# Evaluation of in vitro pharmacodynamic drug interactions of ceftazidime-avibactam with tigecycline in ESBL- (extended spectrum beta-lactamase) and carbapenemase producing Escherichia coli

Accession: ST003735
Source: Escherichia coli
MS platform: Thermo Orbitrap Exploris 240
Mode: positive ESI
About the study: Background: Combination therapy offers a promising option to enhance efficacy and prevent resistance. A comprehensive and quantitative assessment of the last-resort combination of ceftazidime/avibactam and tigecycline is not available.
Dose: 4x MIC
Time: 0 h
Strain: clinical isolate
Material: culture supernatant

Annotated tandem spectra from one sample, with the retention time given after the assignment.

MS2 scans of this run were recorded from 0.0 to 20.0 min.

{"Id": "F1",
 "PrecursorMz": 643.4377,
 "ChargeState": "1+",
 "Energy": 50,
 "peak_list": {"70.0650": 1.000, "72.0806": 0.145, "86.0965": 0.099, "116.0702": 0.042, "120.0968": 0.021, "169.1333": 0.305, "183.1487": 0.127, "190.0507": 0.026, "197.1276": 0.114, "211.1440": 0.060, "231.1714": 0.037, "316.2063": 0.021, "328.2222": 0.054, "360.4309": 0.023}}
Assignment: Ion formula probably C31H59N6O8+. (p = 0.57). RT 1.04 min.
Fragment ions: m/z 328.2222 C16H30N3O4+; m/z 211.1440 C11H19N2O2+; m/z 197.1276 C10H17N2O2+; m/z 183.1487 C10H19N2O+; m/z 169.1333 C9H17N2O+; m/z 116.0702 C5H10NO2+; m/z 86.0965 C5H12N+; m/z 72.0806 C4H10N+; m/z 70.0650 C4H8N+

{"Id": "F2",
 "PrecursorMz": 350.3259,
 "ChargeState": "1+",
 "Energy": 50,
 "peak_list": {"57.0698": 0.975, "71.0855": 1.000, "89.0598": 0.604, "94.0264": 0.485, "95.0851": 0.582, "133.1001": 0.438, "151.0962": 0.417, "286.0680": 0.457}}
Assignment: Likely formula C19H40O4 ([M+NH4]+, ion C19H44NO4+). Likely class: Organooxygen compounds. (p = 0.91). RT 0.74 min.
Structure candidates for C19H40O4 [M+NH4]+, most likely first: 2-[2-(2-tridecoxyethoxy)ethoxy]ethanol, CCCCCCCCCCCCCOCCOCCOCCO: 0.46; 2-[2-[2-(11-methyldodecoxy)ethoxy]ethoxy]ethanol, CC(C)CCCCCCCCCCOCCOCCOCCO: 0.07; other: 0.47
Fragment ions: m/z 151.0962 C6H15O4+; m/z 133.1001 C10H13+; m/z 95.0851 C7H11+; m/z 71.0855 C5H11+; m/z 57.0698 C4H9+

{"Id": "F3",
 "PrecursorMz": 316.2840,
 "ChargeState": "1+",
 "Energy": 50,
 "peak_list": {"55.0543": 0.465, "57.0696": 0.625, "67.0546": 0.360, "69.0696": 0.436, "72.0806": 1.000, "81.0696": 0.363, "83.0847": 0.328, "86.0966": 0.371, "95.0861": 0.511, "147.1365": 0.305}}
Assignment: Composition C18H38NO3+; not identified further. (p = 0.99). RT 0.79 min.
Fragment ions: m/z 95.0861 C7H11+; m/z 86.0966 C5H12N+; m/z 83.0847 C6H11+; m/z 81.0696 C6H9+; m/z 72.0806 C4H10N+; m/z 69.0696 C5H9+; m/z 67.0546 C5H7+; m/z 57.0696 C4H9+; m/z 55.0543 C4H7+

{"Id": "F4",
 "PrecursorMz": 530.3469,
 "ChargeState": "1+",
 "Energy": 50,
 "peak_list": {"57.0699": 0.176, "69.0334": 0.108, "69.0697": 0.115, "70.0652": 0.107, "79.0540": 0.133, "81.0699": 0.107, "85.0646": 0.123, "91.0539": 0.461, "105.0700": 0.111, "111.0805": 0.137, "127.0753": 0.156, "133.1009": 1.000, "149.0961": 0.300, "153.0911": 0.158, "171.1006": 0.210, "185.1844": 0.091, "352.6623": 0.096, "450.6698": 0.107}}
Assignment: Composition C31H48NO6+; not identified further. Likely class: Benzene and substituted derivatives. (p = 0.97). RT 0.71 min.
Fragment ions: m/z 171.1006 C9H15O3+; m/z 153.0911 C9H13O2+; m/z 149.0961 C10H13O+; m/z 133.1009 C10H13+; m/z 127.0753 C7H11O2+; m/z 111.0805 C7H11O+; m/z 105.0700 C8H9+; m/z 91.0539 C7H7+; m/z 85.0646 C5H9O+; m/z 81.0699 C6H9+; m/z 79.0540 C6H7+; m/z 69.0697 C5H9+; m/z 69.0334 C4H5O+; m/z 57.0699 C4H9+

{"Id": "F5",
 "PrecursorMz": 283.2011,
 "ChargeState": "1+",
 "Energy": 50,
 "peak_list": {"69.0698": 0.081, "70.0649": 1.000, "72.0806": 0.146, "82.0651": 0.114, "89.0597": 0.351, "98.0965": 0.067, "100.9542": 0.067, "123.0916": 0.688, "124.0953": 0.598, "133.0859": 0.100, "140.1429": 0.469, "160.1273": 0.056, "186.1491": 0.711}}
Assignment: Likely formula C15H26N2O3 ([M+H]+, ion C15H27N2O3+). Likely class: Carboxylic acids and derivatives. (p = 0.75). RT 1.50 min.
Fragment ions: m/z 186.1491 C10H20NO2+ (loss of C5H7NO); m/z 140.1429 C9H18N+; m/z 123.0916 C7H11N2+; m/z 98.0965 C6H12N+; m/z 82.0651 C5H8N+; m/z 72.0806 C4H10N+; m/z 70.0649 C4H8N+; m/z 69.0698 C5H9+

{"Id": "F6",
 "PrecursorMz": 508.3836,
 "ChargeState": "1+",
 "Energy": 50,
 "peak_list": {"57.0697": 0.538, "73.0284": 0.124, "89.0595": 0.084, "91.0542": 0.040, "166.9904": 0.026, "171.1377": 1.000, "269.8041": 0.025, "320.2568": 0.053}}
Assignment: Likely formula C26H50O8 ([M+NH4]+, ion C26H54NO8+). (p = 0.98). RT 0.71 min.
Structure candidates for C26H50O8 [M+NH4]+, most likely first: CCCCC(CC)C(=O)OCCOCCOCCOCCOCCOC(=O)C(CC)CCCC: 0.46; CCCCCCCC(=O)OCCOCCOCCOCCOCCOC(=O)C(CC)CCCC: 0.03; other: 0.51
Fragment ions: m/z 171.1377 C10H19O2+; m/z 89.0595 C4H9O2+; m/z 73.0284 C3H5O2+; m/z 57.0697 C4H9+

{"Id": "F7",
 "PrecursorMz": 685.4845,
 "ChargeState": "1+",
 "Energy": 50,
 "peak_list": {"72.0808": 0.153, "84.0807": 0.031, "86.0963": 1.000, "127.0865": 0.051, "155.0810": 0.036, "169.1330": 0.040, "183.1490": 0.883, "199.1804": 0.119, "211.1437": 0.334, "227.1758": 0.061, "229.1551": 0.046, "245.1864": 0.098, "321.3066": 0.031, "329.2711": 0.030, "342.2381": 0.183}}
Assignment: C34H65N6O8+ fits the precursor and fragments; [M+H]+ of C34H64N6O8. Structure not assigned. RT 0.87 min.
Fragment ions: m/z 342.2381 C17H32N3O4+; m/z 245.1864 C12H25N2O3+; m/z 229.1551 C11H21N2O3+; m/z 227.1758 C12H23N2O2+; m/z 211.1437 C11H19N2O2+; m/z 199.1804 C11H23N2O+; m/z 183.1490 C10H19N2O+; m/z 169.1330 C9H17N2O+; m/z 127.0865 C6H11N2O+; m/z 86.0963 C5H12N+; m/z 72.0808 C4H10N+

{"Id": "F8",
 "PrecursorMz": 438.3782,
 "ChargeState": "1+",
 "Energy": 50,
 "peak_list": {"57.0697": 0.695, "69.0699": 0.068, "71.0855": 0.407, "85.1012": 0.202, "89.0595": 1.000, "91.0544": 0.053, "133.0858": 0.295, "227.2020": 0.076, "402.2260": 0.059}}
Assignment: Likely formula C23H48O6 ([M+NH4]+, ion C23H52NO6+). Likely class: Organooxygen compounds. (p = 0.95). RT 0.73 min.
Structure candidates for C23H48O6 [M+NH4]+, most likely first: 2-[2-[2-[2-(2-tridecoxyethoxy)ethoxy]ethoxy]ethoxy]ethanol, CCCCCCCCCCCCCOCCOCCOCCOCCOCCO: 0.28; other: 0.72
Fragment ions: m/z 91.0544 C7H7+; m/z 85.1012 C6H13+; m/z 71.0855 C5H11+; m/z 69.0699 C5H9+; m/z 57.0697 C4H9+

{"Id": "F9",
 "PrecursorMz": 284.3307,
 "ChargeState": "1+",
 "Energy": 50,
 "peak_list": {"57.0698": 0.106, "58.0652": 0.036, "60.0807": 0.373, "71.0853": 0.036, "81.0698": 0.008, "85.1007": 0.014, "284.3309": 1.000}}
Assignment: Likely formula C19H42N ([M]+, ion C19H42N+). Likely class: Organonitrogen compounds. (p = 1.00). RT 0.81 min.
Structure candidates for C19H42N [M]+, most likely first: cetrimonium, CCCCCCCCCCCCCCCC[N+](C)(C)C: 0.18; other: 0.82
Fragment ions: m/z 284.3309 precursor; m/z 71.0853 C5H11+; m/z 60.0807 C3H10N+; m/z 58.0652 C3H8N+; m/z 57.0698 C4H9+

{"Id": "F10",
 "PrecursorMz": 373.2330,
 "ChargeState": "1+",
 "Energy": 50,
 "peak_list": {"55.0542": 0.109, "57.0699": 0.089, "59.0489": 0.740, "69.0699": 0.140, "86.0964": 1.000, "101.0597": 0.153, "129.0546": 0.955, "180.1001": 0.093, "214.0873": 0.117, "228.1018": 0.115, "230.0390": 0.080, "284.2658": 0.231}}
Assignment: Likely formula C18H32N2O6 ([M+H]+, ion C18H33N2O6+). Likely class: Carboxylic acids and derivatives. (p = 0.83). RT 0.81 min.
Fragment ions: m/z 129.0546 C6H9O3+; m/z 101.0597 C5H9O2+; m/z 86.0964 C5H12N+; m/z 69.0699 C5H9+; m/z 59.0489 C3H7O+; m/z 57.0699 C4H9+; m/z 55.0542 C4H7+

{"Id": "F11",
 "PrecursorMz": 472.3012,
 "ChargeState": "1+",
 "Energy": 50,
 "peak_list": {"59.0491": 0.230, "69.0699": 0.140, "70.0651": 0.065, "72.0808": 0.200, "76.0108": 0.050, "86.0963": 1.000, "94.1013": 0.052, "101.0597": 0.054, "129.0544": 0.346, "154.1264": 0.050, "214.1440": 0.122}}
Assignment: Composition C23H42N3O7+; not identified further. Likely class: Carboxylic acids and derivatives. This ion alone may not settle the call. (p = 0.92). RT 0.81 min.
Fragment ions: m/z 214.1440 C11H20NO3+; m/z 129.0544 C6H9O3+; m/z 101.0597 C5H9O2+; m/z 86.0963 C5H12N+; m/z 72.0808 C4H10N+; m/z 70.0651 C4H8N+; m/z 69.0699 C5H9+; m/z 59.0491 C3H7O+

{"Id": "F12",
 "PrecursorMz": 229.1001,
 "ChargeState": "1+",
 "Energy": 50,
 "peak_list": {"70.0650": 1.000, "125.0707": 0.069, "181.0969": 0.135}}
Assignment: Likely formula C10H16N2O2S ([M+H]+, ion C10H17N2O2S+). Likely class: Carboxylic acids and derivatives. (p = 0.97). RT 0.91 min.
Structure candidates for C10H16N2O2S [M+H]+, most likely first: cyclo(methionylpropyl), CSCCC1NC(=O)C2CCCN2C1=O: 0.49; other: 0.51
Fragment ions: m/z 181.0969 C9H13N2O2+ (loss of CH4S); m/z 125.0707 C6H9N2O+; m/z 70.0650 C4H8N+
